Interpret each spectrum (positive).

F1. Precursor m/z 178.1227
58.066:161[C3H8N+] 73.029:206 88.022:98 91.054:158[C7H7+ (loss of C4H9NO)] 119.049:488[C8H7O+ (loss of C3H9N)] 128.951:26 129.954:30 155.933:27 155.975:100 172.952:44 178.123:999[precursor]
Which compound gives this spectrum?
The ion is C11H16NO+. Confidence 1.00. Retention 1.7 min.
Possible structures for C11H16NO [M]+ (probability): trimethyl(phenacyl)azanium, C[N+](C)(C)CC(=O)c1ccccc1, p=0.40 | (2-formylphenyl)methyl-trimethylazanium, C[N+](C)(C)Cc1ccccc1C=O, p=0.14 | (3-formylphenyl)methyl-trimethylazanium, C[N+](C)(C)Cc1cccc(C=O)c1, p=0.10 | (4-formylphenyl)methyl-trimethylazanium, C[N+](C)(C)Cc1ccc(C=O)cc1, p=0.03 | none of these, p=0.33

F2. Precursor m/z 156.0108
65.039:220[C5H5+ (loss of CHNO2S)] 68.050:146[C4H6N+ (loss of C2O2S)] 72.937:67 74.931:85 92.050:825[C6H6N+ (loss of O2S)] 108.044:999[C6H6NO+ (loss of OS)] 109.048:41 110.060:379 113.964:130[C3NO2S+ (loss of C3H6)] 131.974:61 156.011:74[precursor]
Annotation?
[M+H-H2O]+ of C6H7NO3S: Sulfanilic acid, Nc1ccc(S(=O)(=O)O)cc1. Class: Benzene and substituted derivatives. Confidence 0.97. Retention 1.9 min.
Possible structures for C6H7NO3S [M+H-H2O]+ (probability): Sulfanilic acid, Nc1ccc(S(=O)(=O)O)cc1, p=0.97 | none of these, p=0.03

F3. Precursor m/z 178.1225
58.066:202[C3H8N+] 73.029:163 88.022:132 91.054:119[C7H7+ (loss of C4H9NO)] 119.049:485[C8H7O+ (loss of C3H9N)] 128.951:45 146.961:40 155.975:48 172.953:97 178.123:999[precursor]
Best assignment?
The ion is C11H16NO+. Confidence 1.00. Retention 2.0 min.
Possible structures for C11H16NO [M]+ (probability): trimethyl(phenacyl)azanium, C[N+](C)(C)CC(=O)c1ccccc1, p=0.40 | (2-formylphenyl)methyl-trimethylazanium, C[N+](C)(C)Cc1ccccc1C=O, p=0.14 | (3-formylphenyl)methyl-trimethylazanium, C[N+](C)(C)Cc1cccc(C=O)c1, p=0.10 | (4-formylphenyl)methyl-trimethylazanium, C[N+](C)(C)Cc1ccc(C=O)cc1, p=0.03 | none of these, p=0.33

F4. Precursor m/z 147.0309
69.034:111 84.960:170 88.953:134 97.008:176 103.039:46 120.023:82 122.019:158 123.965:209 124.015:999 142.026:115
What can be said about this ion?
Not annotated. Retention 2.0 min.

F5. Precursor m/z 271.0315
92.049:152[C6H6N+] 108.044:320[C6H6NO+] 116.028:64[C3H6N3S+] 156.011:999[C6H6NO2S+] 271.032:151[precursor]
Which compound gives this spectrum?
Neutral formula C9H10N4O2S2 ([M+H]+); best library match sulfamethizole, SMILES n1nc(NS(=O)(=O)c2ccc(N)cc2)sc1C. Stereochemistry is not determined. (Benzene and substituted derivatives). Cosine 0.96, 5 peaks. Retention 2.1 min.

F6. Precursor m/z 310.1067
210.055:39[C13H8NO2+] 238.086:270[C15H12NO2+ (loss of C3H4O2)] 282.076:371[C16H12NO4+ (loss of C2H4)] 283.079:40 310.107:999[precursor]
What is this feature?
Ion formula probably C18H16NO4+. Confidence 0.58. Retention 2.2 min.

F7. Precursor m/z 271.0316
84.960:45 92.050:160[C6H6N+] 108.044:353[C6H6NO+] 116.028:68[C3H6N3S+] 156.011:999[C6H6NO2S+] 271.032:156[precursor]
What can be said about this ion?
[M+H]+, C9H10N4O2S2, Cc1nnc(NS(=O)(=O)c2ccc(N)cc2)s1, sulfamethizole [level 2]. Compound class: Benzene and substituted derivatives. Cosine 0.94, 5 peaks. Retention 2.3 min.

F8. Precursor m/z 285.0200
92.049:165[C6H6N+] 108.044:335[C6H6NO+] 156.011:999[C6H6NO2S+] 238.086:150 239.090:49 285.020:125[precursor]
Annotation?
Sulfachloropyridazine, C10H9ClN4O2S, [M+H]+, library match (level 2). SMILES Nc1ccc(S(=O)(=O)Nc2ccc(Cl)nn2)cc1 The spectrum does not separate it from Sulfaclozine (Nc1ccc(S(=O)(=O)Nc2cncc(Cl)n2)cc1). Belongs to Benzene and substituted derivatives. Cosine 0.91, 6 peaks. Retention 2.3 min.

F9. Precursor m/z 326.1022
66.080:30 170.093:86 254.082:189[C15H12NO3+ (loss of C3H4O2)] 262.929:47 264.820:37 280.061:232[C16H10NO4+ (loss of C2H6O)] 280.808:54 298.071:365[C16H12NO5+ (loss of C2H4)] 326.102:999[precursor]
Best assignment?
Ion formula probably C18H16NO5+. Confidence 0.65. Retention 2.3 min.

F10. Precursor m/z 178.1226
58.066:178[C3H8N+] 60.059:19 72.940:17 73.029:187 88.022:122 89.060:20 91.054:154[C7H7+ (loss of C4H9NO)] 119.049:376[C8H7O+ (loss of C3H9N)] 128.950:81 155.933:24 155.975:101 161.059:27 172.953:35 178.123:999[precursor]
Which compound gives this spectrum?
The ion is C11H16NO+. Confidence 1.00. Retention 2.4 min.
Possible structures for C11H16NO [M]+ (probability): trimethyl(phenacyl)azanium, C[N+](C)(C)CC(=O)c1ccccc1, p=0.40 | (2-formylphenyl)methyl-trimethylazanium, C[N+](C)(C)Cc1ccccc1C=O, p=0.14 | (3-formylphenyl)methyl-trimethylazanium, C[N+](C)(C)Cc1cccc(C=O)c1, p=0.10 | (4-formylphenyl)methyl-trimethylazanium, C[N+](C)(C)Cc1ccc(C=O)cc1, p=0.03 | none of these, p=0.33

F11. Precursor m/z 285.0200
89.060:96 92.049:242[C6H6N+] 108.045:386[C6H6NO+] 156.011:999[C6H6NO2S+] 285.021:88[precursor]
Annotation?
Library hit: Sulfachloropyridazine; C10H9ClN4O2S; [M+H]+; Nc1ccc(S(=O)(=O)Nc2ccc(Cl)nn2)cc1. A positional isomer or stereoisomer could give the same spectrum. Class: Benzenoids > Benzene and substituted derivatives. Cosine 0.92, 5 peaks. Retention 2.5 min.

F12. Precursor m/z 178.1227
58.066:160[C3H8N+] 73.029:151 76.929:17 79.072:17 88.021:105 91.054:129[C7H7+ (loss of C4H9NO)] 119.049:383[C8H7O+ (loss of C3H9N)] 124.095:18 128.950:27 172.952:35 178.122:999[precursor]
What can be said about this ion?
The ion is C11H16NO+. Confidence 1.00. Retention 2.6 min.
Possible structures for C11H16NO [M]+ (probability): trimethyl(phenacyl)azanium, C[N+](C)(C)CC(=O)c1ccccc1, p=0.40 | (2-formylphenyl)methyl-trimethylazanium, C[N+](C)(C)Cc1ccccc1C=O, p=0.14 | (3-formylphenyl)methyl-trimethylazanium, C[N+](C)(C)Cc1cccc(C=O)c1, p=0.10 | (4-formylphenyl)methyl-trimethylazanium, C[N+](C)(C)Cc1ccc(C=O)cc1, p=0.03 | none of these, p=0.33

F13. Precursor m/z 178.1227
58.066:196[C3H8N+] 73.029:224 76.928:25 88.022:117 91.054:167[C7H7+ (loss of C4H9NO)] 103.852:20 106.081:20 118.086:37 119.049:452[C8H7O+ (loss of C3H9N)] 155.975:86 172.952:49 178.123:999[precursor]
What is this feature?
The ion is C11H16NO+. Confidence 1.00. Retention 2.7 min.
Possible structures for C11H16NO [M]+ (probability): trimethyl(phenacyl)azanium, C[N+](C)(C)CC(=O)c1ccccc1, p=0.40 | (2-formylphenyl)methyl-trimethylazanium, C[N+](C)(C)Cc1ccccc1C=O, p=0.14 | (3-formylphenyl)methyl-trimethylazanium, C[N+](C)(C)Cc1cccc(C=O)c1, p=0.10 | (4-formylphenyl)methyl-trimethylazanium, C[N+](C)(C)Cc1ccc(C=O)cc1, p=0.03 | none of these, p=0.33

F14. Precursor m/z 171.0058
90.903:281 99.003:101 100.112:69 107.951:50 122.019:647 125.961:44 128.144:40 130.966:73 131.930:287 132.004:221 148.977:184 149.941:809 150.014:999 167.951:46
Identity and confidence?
No annotation. Retention 2.8 min.

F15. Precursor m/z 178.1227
58.066:239[C3H8N+] 73.029:201 88.022:90 91.054:147[C7H7+ (loss of C4H9NO)] 95.086:21[C7H11+ (loss of C4H5NO)] 119.049:519[C8H7O+ (loss of C3H9N)] 136.087:29 151.025:27 155.976:39 172.953:50 178.123:999[precursor]
What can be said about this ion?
The ion is C11H16NO+. Confidence 1.00. Retention 2.9 min.
Possible structures for C11H16NO [M]+ (probability): trimethyl(phenacyl)azanium, C[N+](C)(C)CC(=O)c1ccccc1, p=0.40 | (2-formylphenyl)methyl-trimethylazanium, C[N+](C)(C)Cc1ccccc1C=O, p=0.14 | (3-formylphenyl)methyl-trimethylazanium, C[N+](C)(C)Cc1cccc(C=O)c1, p=0.10 | (4-formylphenyl)methyl-trimethylazanium, C[N+](C)(C)Cc1ccc(C=O)cc1, p=0.03 | none of these, p=0.33

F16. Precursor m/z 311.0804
80.948:125 82.945:64 92.049:140[C6H6N+] 108.045:361[C6H6NO+] 156.011:589[C6H6NO2S+] 156.077:684[C6H10N3O2+] 218.023:145[C6H8N3O4S+ (loss of C6H7N)] 245.103:175[C12H13N4O2+ (loss of H2O2S)] 311.080:999[precursor]
What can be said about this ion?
[M+H]+, C12H14N4O4S, COc1cc(NS(=O)(=O)c2ccc(N)cc2)nc(OC)n1, Sulfadimethoxine [level 2] The spectrum does not separate it from Sulfadoxine (COc1ncnc(NS(=O)(=O)c2ccc(N)cc2)c1OC). (Benzenoids / Benzene and substituted derivatives). Retention 2.9 min.

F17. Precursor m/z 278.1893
58.066:39[C3H8N+ dimethyliminium] 84.081:96[C5H10N+] 91.054:383[C7H7+ benzyl/tropylium] 105.070:322[C8H9+] 117.070:289[C9H9+] 129.070:32[C10H9+] 155.086:92[C12H11+] 178.078:34 179.086:34[C14H11+ (loss of C6H13N)] 191.086:148[C15H11+ (loss of C5H13N)] 193.101:19[C15H13+ (loss of C5H11N)] 204.093:20 205.101:71[C16H13+ (loss of C4H11N)] 218.109:76[C17H14+•] 233.133:442[C18H17+ (loss of C2H7N)] 234.136:19 278.190:999[precursor]
What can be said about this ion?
Neutral formula C20H23N ([M+H]+); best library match Amitriptyline, SMILES CN(C)CCC=C1c2ccccc2CCc2ccccc21. No standard was run, so an isomer is possible. (Dibenzocycloheptenes). Retention 3.1 min.

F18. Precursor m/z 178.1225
58.066:176[C3H8N+] 73.029:181 87.123:19 88.022:123 89.060:22 91.054:133[C7H7+ (loss of C4H9NO)] 112.937:21 118.087:25 119.049:484[C8H7O+ (loss of C3H9N)] 153.874:21 155.935:27 172.953:41 178.123:999[precursor]
Best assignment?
The ion is C11H16NO+. Confidence 1.00. Retention 3.1 min.
Possible structures for C11H16NO [M]+ (probability): trimethyl(phenacyl)azanium, C[N+](C)(C)CC(=O)c1ccccc1, p=0.40 | (2-formylphenyl)methyl-trimethylazanium, C[N+](C)(C)Cc1ccccc1C=O, p=0.14 | (3-formylphenyl)methyl-trimethylazanium, C[N+](C)(C)Cc1cccc(C=O)c1, p=0.10 | (4-formylphenyl)methyl-trimethylazanium, C[N+](C)(C)Cc1ccc(C=O)cc1, p=0.03 | none of these, p=0.33

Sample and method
Mass spectrometer: Q Exactive
Preparation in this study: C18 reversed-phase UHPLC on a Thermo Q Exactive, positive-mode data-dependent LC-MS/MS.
Run type: standard
Material: standard mix
Method: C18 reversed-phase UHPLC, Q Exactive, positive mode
Title: EMP 500 Metabolomics
